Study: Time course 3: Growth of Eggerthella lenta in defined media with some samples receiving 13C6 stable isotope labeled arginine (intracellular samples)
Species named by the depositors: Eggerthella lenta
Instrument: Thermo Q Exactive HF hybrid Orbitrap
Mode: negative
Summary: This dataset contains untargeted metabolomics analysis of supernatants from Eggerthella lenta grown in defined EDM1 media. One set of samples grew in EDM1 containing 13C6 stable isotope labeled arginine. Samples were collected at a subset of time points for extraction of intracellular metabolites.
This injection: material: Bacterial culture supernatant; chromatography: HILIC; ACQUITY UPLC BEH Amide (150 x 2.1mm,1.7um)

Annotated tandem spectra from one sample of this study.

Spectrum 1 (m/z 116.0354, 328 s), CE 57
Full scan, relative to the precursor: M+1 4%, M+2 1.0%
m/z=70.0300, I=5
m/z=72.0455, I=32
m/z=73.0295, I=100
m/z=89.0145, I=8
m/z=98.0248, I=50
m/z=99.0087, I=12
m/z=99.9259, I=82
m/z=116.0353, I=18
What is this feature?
Composition C4H6NO3-; not identified further.

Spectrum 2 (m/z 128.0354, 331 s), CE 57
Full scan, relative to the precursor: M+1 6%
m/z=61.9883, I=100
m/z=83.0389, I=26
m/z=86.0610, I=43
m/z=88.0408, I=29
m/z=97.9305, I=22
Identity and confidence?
Composition C5H6NO3-; not identified further.

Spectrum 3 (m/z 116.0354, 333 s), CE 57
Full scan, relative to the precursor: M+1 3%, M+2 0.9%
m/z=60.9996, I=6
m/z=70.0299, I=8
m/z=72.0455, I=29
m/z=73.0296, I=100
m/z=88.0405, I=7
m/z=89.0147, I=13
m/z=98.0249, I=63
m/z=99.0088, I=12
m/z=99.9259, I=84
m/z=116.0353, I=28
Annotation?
Fragments: 99.0088 C4H3O3-, 98.0249 C4H4NO2-, 73.0296 C3H5O2-, 72.0455 C3H6NO-. Composition C4H6NO3-; not identified further.

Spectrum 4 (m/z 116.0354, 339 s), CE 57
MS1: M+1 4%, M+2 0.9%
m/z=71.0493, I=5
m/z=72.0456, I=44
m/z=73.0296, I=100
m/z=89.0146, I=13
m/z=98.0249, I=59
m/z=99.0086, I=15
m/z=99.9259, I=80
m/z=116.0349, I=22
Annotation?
Composition C4H6NO3-; not identified further.

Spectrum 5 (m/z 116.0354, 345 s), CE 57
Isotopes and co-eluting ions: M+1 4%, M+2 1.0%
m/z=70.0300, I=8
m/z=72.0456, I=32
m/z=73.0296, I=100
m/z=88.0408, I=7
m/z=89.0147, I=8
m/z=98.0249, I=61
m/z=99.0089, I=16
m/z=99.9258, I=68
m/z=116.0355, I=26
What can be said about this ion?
Fragments: 99.0089 C4H3O3-, 98.0249 C4H4NO2-, 88.0408 C3H6NO2-, 73.0296 C3H5O2-, 72.0456 C3H6NO-, 70.0300 C3H4NO-. Composition C4H6NO3-; not identified further.

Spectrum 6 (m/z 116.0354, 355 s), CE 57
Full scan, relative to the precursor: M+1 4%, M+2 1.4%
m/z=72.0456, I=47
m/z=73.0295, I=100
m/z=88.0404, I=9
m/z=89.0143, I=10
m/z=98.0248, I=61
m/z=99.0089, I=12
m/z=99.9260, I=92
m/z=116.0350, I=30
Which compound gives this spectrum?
Composition C4H6NO3-; not identified further.

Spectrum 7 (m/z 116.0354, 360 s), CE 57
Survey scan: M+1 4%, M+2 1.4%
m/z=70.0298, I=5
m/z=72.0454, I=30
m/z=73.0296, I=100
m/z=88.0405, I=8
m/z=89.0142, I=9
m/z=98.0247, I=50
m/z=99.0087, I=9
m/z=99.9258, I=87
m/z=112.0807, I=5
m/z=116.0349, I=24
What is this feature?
Composition C4H6NO3-; not identified further.

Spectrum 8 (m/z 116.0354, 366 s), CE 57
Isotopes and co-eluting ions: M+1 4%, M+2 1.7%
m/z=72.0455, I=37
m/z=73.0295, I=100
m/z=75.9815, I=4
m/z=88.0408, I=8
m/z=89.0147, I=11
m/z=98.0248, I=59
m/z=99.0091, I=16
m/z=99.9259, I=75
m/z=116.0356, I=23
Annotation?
Fragments: 99.0091 C4H3O3-, 98.0248 C4H4NO2-, 73.0295 C3H5O2-, 72.0455 C3H6NO-. Composition C4H6NO3-; not identified further.

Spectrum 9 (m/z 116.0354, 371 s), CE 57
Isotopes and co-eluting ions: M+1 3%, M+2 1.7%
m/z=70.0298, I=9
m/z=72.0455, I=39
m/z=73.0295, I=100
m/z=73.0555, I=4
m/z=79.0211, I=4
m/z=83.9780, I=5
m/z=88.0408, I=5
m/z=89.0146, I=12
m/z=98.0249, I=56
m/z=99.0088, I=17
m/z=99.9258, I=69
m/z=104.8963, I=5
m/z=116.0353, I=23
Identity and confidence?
Composition C4H6NO3-; not identified further.

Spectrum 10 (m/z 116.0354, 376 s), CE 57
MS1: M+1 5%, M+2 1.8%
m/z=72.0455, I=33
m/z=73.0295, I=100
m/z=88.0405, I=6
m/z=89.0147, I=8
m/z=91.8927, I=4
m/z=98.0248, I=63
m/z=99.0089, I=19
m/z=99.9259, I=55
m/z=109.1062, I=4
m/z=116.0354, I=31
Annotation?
Main product ions: 99.0089 C4H3O3-, 98.0248 C4H4NO2-, 73.0295 C3H5O2-, 72.0455 C3H6NO-. Composition C4H6NO3-; not identified further.

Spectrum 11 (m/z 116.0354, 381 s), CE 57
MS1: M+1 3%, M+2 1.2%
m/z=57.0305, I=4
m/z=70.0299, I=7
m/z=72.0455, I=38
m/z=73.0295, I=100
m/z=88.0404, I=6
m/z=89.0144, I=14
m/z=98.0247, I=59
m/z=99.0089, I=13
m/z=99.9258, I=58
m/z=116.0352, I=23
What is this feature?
Fragment formulas: 99.0089 C4H3O3-, 98.0247 C4H4NO2-, 73.0295 C3H5O2-, 72.0455 C3H6NO-. Composition C4H6NO3-; not identified further.

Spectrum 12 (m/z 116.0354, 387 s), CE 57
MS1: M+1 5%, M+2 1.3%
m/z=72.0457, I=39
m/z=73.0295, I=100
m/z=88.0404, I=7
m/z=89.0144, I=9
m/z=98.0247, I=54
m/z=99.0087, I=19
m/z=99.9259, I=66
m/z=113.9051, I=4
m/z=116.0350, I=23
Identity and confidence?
Peaks explained: 99.0087 C4H3O3-, 98.0247 C4H4NO2-, 73.0295 C3H5O2-, 72.0457 C3H6NO-. Composition C4H6NO3-; not identified further.

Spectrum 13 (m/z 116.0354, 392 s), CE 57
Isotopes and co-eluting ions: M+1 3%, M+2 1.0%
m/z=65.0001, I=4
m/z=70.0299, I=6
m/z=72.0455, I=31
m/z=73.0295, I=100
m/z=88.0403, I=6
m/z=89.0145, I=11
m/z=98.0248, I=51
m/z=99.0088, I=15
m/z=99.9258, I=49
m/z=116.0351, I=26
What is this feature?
Peaks explained: 98.0248 C4H4NO2-, 73.0295 C3H5O2-. Composition C4H6NO3-; not identified further.

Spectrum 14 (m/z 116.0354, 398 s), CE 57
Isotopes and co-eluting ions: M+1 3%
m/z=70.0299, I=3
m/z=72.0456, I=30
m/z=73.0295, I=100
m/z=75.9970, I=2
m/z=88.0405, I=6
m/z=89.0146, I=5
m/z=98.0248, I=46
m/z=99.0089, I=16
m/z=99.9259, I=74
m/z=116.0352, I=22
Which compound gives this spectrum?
Composition C4H6NO3-; not identified further.

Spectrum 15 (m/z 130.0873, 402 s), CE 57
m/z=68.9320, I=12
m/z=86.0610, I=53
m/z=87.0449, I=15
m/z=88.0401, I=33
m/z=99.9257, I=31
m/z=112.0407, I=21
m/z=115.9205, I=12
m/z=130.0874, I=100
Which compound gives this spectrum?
Main product ions: 88.0401 C3H6NO2-, 87.0449 C4H7O2-, 86.0610 C4H8NO-. Composition C6H12NO2-; not identified further. Likely class: Carboxylic acids and derivatives.

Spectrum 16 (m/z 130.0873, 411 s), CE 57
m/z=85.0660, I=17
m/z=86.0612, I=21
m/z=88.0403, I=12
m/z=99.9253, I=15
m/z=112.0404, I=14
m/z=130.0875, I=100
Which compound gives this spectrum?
Composition C6H12NO2-; not identified further.

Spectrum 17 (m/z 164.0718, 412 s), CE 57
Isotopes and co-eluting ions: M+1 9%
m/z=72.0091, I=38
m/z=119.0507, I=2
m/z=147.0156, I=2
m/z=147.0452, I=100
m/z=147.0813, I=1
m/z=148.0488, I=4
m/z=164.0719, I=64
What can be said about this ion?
Assigned ions: 147.0452 C9H7O2-, 72.0091 C2H2NO2-. Composition C9H10NO2-; not identified further.

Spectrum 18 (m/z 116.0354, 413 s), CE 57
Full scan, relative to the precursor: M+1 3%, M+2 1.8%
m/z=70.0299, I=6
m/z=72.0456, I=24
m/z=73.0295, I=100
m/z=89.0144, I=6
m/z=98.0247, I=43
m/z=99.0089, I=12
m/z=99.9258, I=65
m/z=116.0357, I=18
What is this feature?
Composition C4H6NO3-; not identified further.

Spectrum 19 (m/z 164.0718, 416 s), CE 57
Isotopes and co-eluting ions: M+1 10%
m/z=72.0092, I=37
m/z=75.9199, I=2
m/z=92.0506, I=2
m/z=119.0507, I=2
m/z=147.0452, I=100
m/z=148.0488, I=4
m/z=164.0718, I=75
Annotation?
Fragment formulas: 147.0452 C9H7O2-, 72.0092 C2H2NO2-. Phenylalanine, NC(Cc1ccccc1)C(=O)O; C9H11NO2, [M-H]-. No standard was run. Likely class: Carboxylic acids and derivatives.
Chance of each structure for C9H11NO2 [M-H]-: 97% Phenylalanine, NC(Cc1ccccc1)C(=O)O | 3% not listed

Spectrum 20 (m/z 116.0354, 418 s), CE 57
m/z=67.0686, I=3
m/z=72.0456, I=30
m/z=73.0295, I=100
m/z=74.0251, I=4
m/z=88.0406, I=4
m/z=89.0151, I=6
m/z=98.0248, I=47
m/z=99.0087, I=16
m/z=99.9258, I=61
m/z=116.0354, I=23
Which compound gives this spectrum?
Main product ions: 99.0087 C4H3O3-, 98.0248 C4H4NO2-, 88.0406 C3H6NO2-, 73.0295 C3H5O2-, 72.0456 C3H6NO-. Composition C4H6NO3-; not identified further.

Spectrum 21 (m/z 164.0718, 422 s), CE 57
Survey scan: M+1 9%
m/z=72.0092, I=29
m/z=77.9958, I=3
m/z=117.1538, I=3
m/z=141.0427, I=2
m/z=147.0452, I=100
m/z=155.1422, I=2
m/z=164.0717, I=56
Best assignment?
Peaks explained: 147.0452 C9H7O2-, 72.0092 C2H2NO2-. C9H10NO2-; most likely C9H11NO2 as [M-H]-. No structure assigned.
Chance of each structure for C9H11NO2 [M-H]-: 16% Phenylalanine, NC(Cc1ccccc1)C(=O)O | 84% not listed

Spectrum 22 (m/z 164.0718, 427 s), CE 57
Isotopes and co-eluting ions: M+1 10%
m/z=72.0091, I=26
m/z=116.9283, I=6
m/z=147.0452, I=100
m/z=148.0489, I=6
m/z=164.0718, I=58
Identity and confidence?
Phenylalanine, NC(Cc1ccccc1)C(=O)O; C9H11NO2, [M-H]-. No standard was run.
Chance of each structure for C9H11NO2 [M-H]-: 97% Phenylalanine, NC(Cc1ccccc1)C(=O)O | 3% not listed

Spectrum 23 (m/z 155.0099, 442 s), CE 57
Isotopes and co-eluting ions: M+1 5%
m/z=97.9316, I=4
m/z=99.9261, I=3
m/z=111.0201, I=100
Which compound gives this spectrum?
C5H3N2O4-; most likely C5H4N2O4 as [M-H]-. No structure assigned.
Chance of each structure for C5H4N2O4 [M-H]-: 36% Orotic acid, O=C(O)c1cc(O)nc(O)n1 | 4% 2,4-dihydroxypyrimidine-5-carboxylic acid, O=C(O)c1c[nH]c(=O)[nH]c1=O | 60% not listed

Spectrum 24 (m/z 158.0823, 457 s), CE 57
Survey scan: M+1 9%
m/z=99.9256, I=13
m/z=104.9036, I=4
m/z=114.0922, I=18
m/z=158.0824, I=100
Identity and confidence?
C7H12NO3-; most likely C7H13NO3 as [M-H]-. No structure assigned.
Chance of each structure for C7H13NO3 [M-H]-: 7% 3-amino-5-methyl-2-oxohexanoic acid, CC(C)CC(N)C(=O)C(=O)O | 7% 2-(2,2-dimethylpropanoylamino)acetic acid, CC(C)(C)C(=O)NCC(=O)O | 7% 2-(2-methylbutylamino)-2-oxoacetic acid, CCC(C)CNC(=O)C(=O)O | 3% 2-methylbutyrylglycine, CCC(C)C(=O)NCC(=O)O | 76% not listed

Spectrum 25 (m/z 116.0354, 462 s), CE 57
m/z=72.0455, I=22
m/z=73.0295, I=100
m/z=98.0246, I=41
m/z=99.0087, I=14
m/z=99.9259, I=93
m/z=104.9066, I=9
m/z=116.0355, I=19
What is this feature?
Peaks explained: 98.0246 C4H4NO2-, 73.0295 C3H5O2-, 72.0455 C3H6NO-. Composition C4H6NO3-; not identified further.

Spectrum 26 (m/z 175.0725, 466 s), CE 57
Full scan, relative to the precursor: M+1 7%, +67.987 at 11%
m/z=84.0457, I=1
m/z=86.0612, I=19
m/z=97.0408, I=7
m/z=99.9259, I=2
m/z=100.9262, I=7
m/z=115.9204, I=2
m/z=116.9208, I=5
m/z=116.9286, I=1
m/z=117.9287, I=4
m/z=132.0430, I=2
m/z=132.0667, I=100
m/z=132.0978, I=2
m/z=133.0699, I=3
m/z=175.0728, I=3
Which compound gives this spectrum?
C6H11N2O4-; most likely C6H12N2O4 as [M-H]-. No structure assigned.
Chance of each structure for C6H12N2O4 [M-H]-: 9% NC(=O)OCCCC(N)C(=O)O (in silico) | 5% 5-(carbamoylamino)-2-hydroxypentanoic acid, NC(=O)NCCCC(O)C(=O)O (in silico) | 86% not listed

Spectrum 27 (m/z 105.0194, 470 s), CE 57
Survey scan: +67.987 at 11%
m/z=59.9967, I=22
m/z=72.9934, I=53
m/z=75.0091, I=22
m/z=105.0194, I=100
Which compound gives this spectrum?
Fragment formulas: 75.0091 C2H3O3-, 72.9934 C2HO3-. Composition C3H5O4-; not identified further.

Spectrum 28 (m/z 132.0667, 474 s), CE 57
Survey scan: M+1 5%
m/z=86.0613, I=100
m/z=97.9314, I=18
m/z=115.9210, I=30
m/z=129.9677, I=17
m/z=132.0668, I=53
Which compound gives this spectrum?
Composition C5H10NO3-; not identified further.

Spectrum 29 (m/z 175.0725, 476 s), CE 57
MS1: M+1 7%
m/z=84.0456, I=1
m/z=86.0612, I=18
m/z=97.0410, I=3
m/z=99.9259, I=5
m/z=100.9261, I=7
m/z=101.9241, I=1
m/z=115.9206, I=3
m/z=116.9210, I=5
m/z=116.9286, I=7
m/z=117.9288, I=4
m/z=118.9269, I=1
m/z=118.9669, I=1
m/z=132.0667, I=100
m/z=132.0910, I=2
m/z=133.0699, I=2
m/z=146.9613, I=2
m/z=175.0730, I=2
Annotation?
Peaks explained: 132.0667 C5H10NO3-, 86.0612 C4H8NO-. C6H11N2O4-; most likely C6H12N2O4 as [M-H]-. No structure assigned.
Chance of each structure for C6H12N2O4 [M-H]-: 9% NC(=O)OCCCC(N)C(=O)O (in silico) | 5% 5-(carbamoylamino)-2-hydroxypentanoic acid, NC(=O)NCCCC(O)C(=O)O (in silico) | 86% not listed
